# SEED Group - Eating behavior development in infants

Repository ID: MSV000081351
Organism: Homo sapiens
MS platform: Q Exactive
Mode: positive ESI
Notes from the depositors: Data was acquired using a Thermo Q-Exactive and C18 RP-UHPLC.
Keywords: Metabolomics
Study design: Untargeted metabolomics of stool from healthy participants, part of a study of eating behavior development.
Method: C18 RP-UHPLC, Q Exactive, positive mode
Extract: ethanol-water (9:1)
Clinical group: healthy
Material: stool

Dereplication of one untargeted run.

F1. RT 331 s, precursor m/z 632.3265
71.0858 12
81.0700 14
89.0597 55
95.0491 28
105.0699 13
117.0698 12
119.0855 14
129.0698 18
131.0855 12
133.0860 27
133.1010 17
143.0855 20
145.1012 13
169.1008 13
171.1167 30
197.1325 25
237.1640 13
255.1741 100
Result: C30H50NO13+; most likely C30H46O13 as [M+NH4]+. No structure assigned.
Assigned peaks: 71.0858 = C5H11+; 81.0700 = C6H9+; 89.0597 = C4H9O2+; 95.0491 = C6H7O+; 105.0699 = C8H9+; 117.0698 = C9H9+; 119.0855 = C9H11+; 129.0698 = C10H9+; 131.0855 = C10H11+; 143.0855 = C11H11+; 145.1012 = C11H13+; 169.1008 = C13H13+; 171.1167 = C13H15+; 197.1325 = C15H17+; 237.1640 = C18H21+; 255.1741 = C18H23O+

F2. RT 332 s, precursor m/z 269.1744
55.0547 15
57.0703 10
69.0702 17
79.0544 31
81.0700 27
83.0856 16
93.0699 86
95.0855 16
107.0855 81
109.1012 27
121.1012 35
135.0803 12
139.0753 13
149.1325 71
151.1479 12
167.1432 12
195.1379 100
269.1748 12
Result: C15H25O4+; most likely C15H24O4 as [M+H]+. No structure assigned.
Assigned peaks: 55.0547 = C4H7+; 57.0703 = C4H9+; 69.0702 = C5H9+; 79.0544 = C6H7+ loss of C9H18O4; 81.0700 = C6H9+ loss of C9H16O4; 83.0856 = C6H11+ loss of C9H14O4; 93.0699 = C7H9+ loss of C8H16O4; 95.0855 = C7H11+ loss of C8H14O4; 107.0855 = C8H11+ loss of C7H14O4; 109.1012 = C8H13+ loss of C7H12O4; 121.1012 = C9H13+ loss of C6H12O4; 135.0803 = C9H11O+ loss of C6H14O3; 139.0753 = C8H11O2+ loss of C7H14O2; 149.1325 = C11H17+ loss of C4H8O4; 151.1479 = C11H19+ loss of C4H6O4; 167.1432 = C11H19O+ loss of C4H6O3; 195.1379 = C12H19O2+ loss of C3H6O2; 269.1748 = precursor

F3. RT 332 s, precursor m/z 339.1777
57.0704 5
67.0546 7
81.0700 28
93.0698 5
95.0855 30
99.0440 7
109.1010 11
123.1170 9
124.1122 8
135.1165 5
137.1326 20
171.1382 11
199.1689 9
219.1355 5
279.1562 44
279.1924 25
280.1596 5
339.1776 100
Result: C16H28NaO6+; most likely C16H28O6 as [M+Na]+. No structure assigned.
Assigned peaks: 57.0704 = C4H9+; 67.0546 = C5H7+; 81.0700 = C6H9+; 93.0698 = C7H9+; 95.0855 = C7H11+; 99.0440 = C5H7O2+; 109.1010 = C8H13+; 123.1170 = C9H15+; 135.1165 = C10H15+; 137.1326 = C10H17+; 171.1382 = C10H19O2+ loss of C6H9NaO4; 199.1689 = C12H23O2+ loss of C4H5NaO4; 219.1355 = C12H20NaO2+ loss of C4H8O4; 279.1562 = C14H24NaO4+ loss of C2H4O2; 339.1776 = precursor
